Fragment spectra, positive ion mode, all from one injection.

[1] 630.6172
strong (>30%): 262.2532 [C18H32N+] 264.2688 [C18H34N+]
medium (5-30%): 250.2530 [C17H32N+] 280.2637 [C18H34NO+] 282.2794 [C18H36NO+]
weak (<5%): 94.0653 95.0857 109.1014 119.0857 121.1013 133.1013 245.2265 252.2686 [C17H34N+] 368.3894 [C24H50NO+]
Call: Level 3: Cer 42:2;O2 | C42H81NO3 | [M+H-H2O]+. RT 64.5 min.

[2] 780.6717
strong (>30%): 264.2688 [C18H34N+]
medium (5-30%): 250.2531 [C17H32N+] 252.2687 [C17H34N+] 278.2844 [C19H36N+] 282.2794 [C18H36NO+] 602.6240 [C41H80NO+]
weak (<5%): 184.0734 238.2531 266.2846 268.2636 354.3732 389.3059 600.6088 618.6185 [C41H80NO2+]
Call: C47H90NO7+; most likely C47H91NO8 as [M+H-H2O]+. No structure assigned. RT 62.3 min.

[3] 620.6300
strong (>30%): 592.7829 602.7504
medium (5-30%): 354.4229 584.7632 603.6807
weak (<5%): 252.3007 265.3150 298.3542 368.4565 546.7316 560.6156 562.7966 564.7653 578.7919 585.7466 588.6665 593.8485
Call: No confident match or formula. RT 65.3 min.

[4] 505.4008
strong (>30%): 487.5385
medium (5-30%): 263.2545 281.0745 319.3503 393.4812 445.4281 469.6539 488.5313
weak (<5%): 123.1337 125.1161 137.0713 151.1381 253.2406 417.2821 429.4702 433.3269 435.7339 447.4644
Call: Unassigned. RT 67.4 min.

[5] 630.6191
strong (>30%): 264.2688 [C18H34N+]
medium (5-30%): 252.2687 [C17H34N+] 282.2795 [C18H36NO+] 630.6212 [C42H80NO2+ precursor]
weak (<5%): 612.6089 [C42H78NO+]
Call: Cer 18:1;O2/24:1, C42H81NO3, [M+H-H2O]+; ceramide by its class-specific fragments. RT 61.2 min.

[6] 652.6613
strong (>30%): 284.2949 [C18H38NO+] 634.6459 [C42H84NO2+]
medium (5-30%): 266.2842 [C18H36N+] 285.2982 302.3056 [C18H40NO2+] 368.3889 [C24H50NO+] 616.6345
weak (<5%): 95.0856 [C7H11+] 109.1012 [C8H13+] 267.2874 286.3012 297.2785
Call: C42H85NO3, seen as [M+H]+: Cer 42:0;O2. RT 64.1 min.

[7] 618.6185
strong (>30%): 264.2689 [C18H34N+]
medium (5-30%): 250.2532 [C17H32N+] 252.2688 [C17H34N+] 278.2845 [C19H36N+] 282.2796 [C18H36NO+]
weak (<5%): 268.2636 354.3738 600.6099 618.6203 [C41H80NO2+ precursor]
Call: Head-group and chain ions give ceramide: Cer 18:1;O2/23:0, C41H81NO3, [M+H-H2O]+. Double-bond positions are not determined. RT 64.4 min.

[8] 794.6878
strong (>30%): 264.2691 [C18H34N+]
medium (5-30%): 252.2690 [C17H34N+] 282.2797 [C18H36NO+] 616.6400 [C42H82NO+]
weak (<5%): 184.0736 265.2726 368.3896 614.6251 632.6348
Call: C48H92NO7+; most likely C48H93NO8 as [M+H-H2O]+. No structure assigned. RT 63.1 min.

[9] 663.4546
strong (>30%): 495.2660 [C30H40O4P+] 551.3292 [C34H48O4P+]
medium (5-30%): 439.2036 [C26H32O4P+] 607.3914 [C38H56O4P+]
weak (<5%): 109.1013 663.4518 [C42H64O4P+ precursor]
Call: C42H63O4P, seen as [M+H]+. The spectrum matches Tris(2,4-di-tert-butylphenyl)phosphate, CC(C)(C)c1ccc(OP(=O)(Oc2ccc(C(C)(C)C)cc2C(C)(C)C)Oc2ccc(C(C)(C)C)cc2C(C)(C)C)c(C(C)(C)C)c1 (MSI level 2). (Organic acids and derivatives > Organic phosphoric acids and derivatives). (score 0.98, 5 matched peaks). RT 66.0 min.

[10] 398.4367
strong (>30%): 300.3264 [C19H42NO+] 328.3578 [C21H46NO+]
medium (5-30%): 282.3160 [C19H40N+] 398.4359 [C26H56NO+ precursor]
weak (<5%): 310.3473 [C21H44N+]
Call: The ion is C26H56NO+. RT 66.7 min.

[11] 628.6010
strong (>30%): 262.2534 [C18H32N+] 264.2689 [C18H34N+]
medium (5-30%): 250.2532 [C17H32N+] 252.2689 [C17H34N+] 280.2638 [C18H34NO+] 282.2796 [C18H36NO+]
weak (<5%): 95.0858 109.1014 411.3476 610.5928 628.6046 [C42H78NO2+ precursor]
Call: Fragments are those of a ceramide. Mass fits Cer 42:3;O2, C42H79NO3, as [M+H-H2O]+. RT 61.9 min.

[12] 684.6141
strong (>30%): 95.0857 [C7H11+] 109.1013 [C8H13+] 183.1743 [C12H23O+] 439.3780 [C27H51O4+] 467.4097 [C29H55O4+]
medium (5-30%): 97.1013 [C7H13+] 111.1169 [C8H15+] 123.1169 [C9H15+] 137.1326 [C10H17+] 149.0449 [C5H9O5+] 155.1430 [C10H19O+] 165.1637 [C12H21+] 211.2055 [C14H27O+] 341.0182 359.0283 411.3461 [C25H47O4+] 495.4417 [C31H59O4+] 553.6116
Call: Lipid: TG 38:0 (C41H78O6, [M+NH4]+). RT 65.6 min.

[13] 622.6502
strong (>30%): 267.2685 [C18H35O+] 323.3311 [C22H43O+] 622.6501 [C41H84NO2+ precursor]
medium (5-30%): 604.6399 [C41H82NO+]
weak (<5%): 95.0857 109.1013 295.2999 [C20H39O+] 296.3314 300.3263 [C19H42NO+] 310.3104 312.3266 352.3935 356.3893 [C23H50NO+] 366.3728
Call: Ion formula probably C41H84NO2+. RT 65.9 min.

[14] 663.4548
strong (>30%): 439.2039 [C26H32O4P+] 495.2661 [C30H40O4P+]
medium (5-30%): 383.1410 [C22H24O4P+] 551.3292 [C34H48O4P+]
weak (<5%): 607.3916 [C38H56O4P+]
Call: Neutral formula C42H63O4P ([M+H]+); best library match Tris(2,4-di-tert-butylphenyl)phosphate, SMILES CC(C)(C)c1ccc(OP(=O)(Oc2ccc(C(C)(C)C)cc2C(C)(C)C)Oc2ccc(C(C)(C)C)cc2C(C)(C)C)c(C(C)(C)C)c1. (Organic phosphoric acids and derivatives). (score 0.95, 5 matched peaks). RT 63.7 min.

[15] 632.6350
strong (>30%): 264.2689 [C18H34N+]
medium (5-30%): 252.2688 [C17H34N+] 282.2795 [C18H36NO+]
weak (<5%): 368.3892 614.6255 632.6358 [C42H82NO2+ precursor]
Call: Lipid: Cer 18:1;O2/24:0 (C42H83NO3, [M+H-H2O]+). RT 63.2 min.

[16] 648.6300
strong (>30%): 97.1013 [C7H13+] 109.1012 [C8H13+] 111.1170 [C8H15+] 123.1169 [C9H15+] 264.2686 [C18H34N+]
medium (5-30%): 95.0857 [C7H11+] 110.1047 112.1203 125.1327 [C9H17+] 137.1326 [C10H17+] 151.1481 [C11H19+] 165.1645 [C12H21+] 236.2372 [C16H30N+] 252.2690 [C17H34N+] 280.2621 [C18H34NO+] 282.2787 [C18H36NO+] 592.5322 630.6662
Call: [M+H]+ of Cer 18:1;O2/24:1, C42H81NO3 (rule-based lipid annotation). RT 64.6 min.

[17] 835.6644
strong (>30%): 652.6005 776.5943 [C44H84NNaO6P+]
medium (5-30%): 146.9819 [C2H5NaO4P+] 184.0735
weak (<5%): 612.6085 630.6191
Call: C47H93N2NaO6P+; most likely C47H93N2O6P as [M+Na]+. No structure assigned. RT 61.9 min.

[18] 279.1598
strong (>30%): 149.0234 [C8H5O3+]
weak (<5%): 109.1015
Call: C16H23O4+; most likely C16H22O4 as [M+H]+. No structure assigned. Likely class: Benzene and substituted derivatives. RT 63.0 min.
Ranked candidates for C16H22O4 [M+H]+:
Dibutyl phthalate, CCCCOC(=O)c1ccccc1C(=O)OCCCC: 30%
MEHP, CCCCC(CC)COC(=O)c1ccccc1C(=O)O: 17%
Diisobutyl phthalate, CC(C)COC(=O)c1ccccc1C(=O)OCC(C)C: 13%
Octyl hydrogen phthalate, CCCCCCCCOC(=O)c1ccccc1C(=O)O: 6%
none of these: 34%

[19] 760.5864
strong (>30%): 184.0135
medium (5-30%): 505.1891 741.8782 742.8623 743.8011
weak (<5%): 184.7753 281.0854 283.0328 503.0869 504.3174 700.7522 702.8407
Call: The ion is C42H83NO8P+. Likely class: Glycerophospholipids. RT 67.2 min.

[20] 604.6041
strong (>30%): 264.2698 [C18H34N+] 586.6572
medium (5-30%): 282.2813 [C18H36NO+] 574.6602
weak (<5%): 265.1844 587.6307
Call: Fragments are those of a ceramide. Mass fits Cer 18:1;O2/22:0, C40H79NO3, as [M+H-H2O]+. RT 61.2 min.

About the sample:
Species: Homo sapiens
MS platform: LTQ Orbitrap Velos
Run details: method: lipidomics LC-MS/MS, HSST3 column, positive mode; material: primary lung fibroblasts; treatment: icMERS-CoV infection; time: 24 h
Data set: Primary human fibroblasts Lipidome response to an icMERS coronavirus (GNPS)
